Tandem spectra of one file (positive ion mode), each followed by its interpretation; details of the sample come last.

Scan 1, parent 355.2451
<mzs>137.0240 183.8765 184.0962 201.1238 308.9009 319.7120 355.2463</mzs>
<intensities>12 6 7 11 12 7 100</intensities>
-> Unassigned. tR 140 s.

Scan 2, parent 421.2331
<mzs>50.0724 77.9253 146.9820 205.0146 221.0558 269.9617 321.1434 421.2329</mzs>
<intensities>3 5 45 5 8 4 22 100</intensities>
<annotation>"" "" "C2H5NaO4P+" "" "C6H15NaO5P+" "" "C12H27NaO6P+" "C18H39NaO7P+ (precursor)"</annotation>
-> Ion C18H39NaO7P+, likely [M+Na]+ of C18H39O7P; structure open. tR 154 s.

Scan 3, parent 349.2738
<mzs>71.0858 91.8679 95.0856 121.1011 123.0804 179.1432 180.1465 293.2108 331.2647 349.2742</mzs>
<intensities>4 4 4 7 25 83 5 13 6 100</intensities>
<annotation>"C5H11+" "" "C7H11+" "C9H13+" "C8H11O+" "C12H19O+" "" "C18H29O3+ (loss of C4H8)" "C22H35O2+ (loss of H2O)" "C22H37O3+ (precursor)"</annotation>
-> Ion formula C22H37O3+; adduct and structure open. tR 157 s.

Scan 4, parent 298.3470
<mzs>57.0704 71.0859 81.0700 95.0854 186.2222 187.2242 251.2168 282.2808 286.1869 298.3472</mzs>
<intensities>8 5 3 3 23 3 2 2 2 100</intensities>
<annotation>"C4H9+" "C5H11+" "" "" "C12H28N+" "" "" "" "" "C20H44N+ (precursor)"</annotation>
-> Ion formula C20H44N+; adduct and structure open. tR 157 s.

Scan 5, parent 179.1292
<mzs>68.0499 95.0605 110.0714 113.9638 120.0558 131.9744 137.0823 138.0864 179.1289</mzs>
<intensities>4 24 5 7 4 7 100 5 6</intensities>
<annotation>"C4H6N+" "C5H7N2+ (loss of C4H8N2)" "C5H8N3+ (loss of C4H7N)" "" "C6H6N3+ (loss of C3H9N)" "" "C6H9N4+ (loss of C3H6)" "" "C9H15N4+ (precursor)"</annotation>
-> Ion formula C9H15N4+; adduct and structure open. tR 170 s.

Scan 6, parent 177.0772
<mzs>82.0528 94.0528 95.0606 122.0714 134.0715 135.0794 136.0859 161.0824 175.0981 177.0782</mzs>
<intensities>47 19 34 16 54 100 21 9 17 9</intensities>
<annotation>"" "C5H6N2+•" "C5H7N2+ (loss of C3H2N2O)" "C6H8N3+ (loss of C2HNO)" "C7H8N3+ (loss of HNCO)" "C7H9N3+•" "" "" "" "C8H9N4O+ (precursor)"</annotation>
-> Tentative composition C8H9N4O+. tR 175 s.

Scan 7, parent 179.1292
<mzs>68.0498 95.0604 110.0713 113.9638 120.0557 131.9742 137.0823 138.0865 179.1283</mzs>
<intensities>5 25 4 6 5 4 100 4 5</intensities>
<annotation>"C4H6N+" "C5H7N2+ (loss of C4H8N2)" "C5H8N3+ (loss of C4H7N)" "" "C6H6N3+ (loss of C3H9N)" "" "C6H9N4+ (loss of C3H6)" "" "C9H15N4+ (precursor)"</annotation>
-> Ion formula C9H15N4+; adduct and structure open. tR 203 s.

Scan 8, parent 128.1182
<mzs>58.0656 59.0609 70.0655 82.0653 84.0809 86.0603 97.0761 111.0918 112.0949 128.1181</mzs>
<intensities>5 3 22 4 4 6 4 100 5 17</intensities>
<annotation>"C3H8N+ (loss of C3H6N2)" "" "C4H8N+ (loss of C2H6N2)" "C5H8N+ (loss of CH6N2)" "C5H10N+ (loss of CH4N2)" "" "C5H9N2+ (loss of CH5N)" "C6H11N2+ (loss of NH3)" "" "C6H14N3+ (precursor)"</annotation>
-> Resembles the [M+H]+ spectrum of 1-Methylhistamine (Cn1cnc(CCN)c1, m/z 126.1026); the precursor differs by +H2. That gives C6H13N3 ([M+H]+). The scaffold is a hypothesis. tR 225 s.

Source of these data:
Instrument: Q Exactive
Study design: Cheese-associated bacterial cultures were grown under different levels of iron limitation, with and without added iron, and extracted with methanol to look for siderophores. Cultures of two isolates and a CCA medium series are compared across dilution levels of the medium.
Run type: blank
Dataset: Cheese culture extracts 20190516
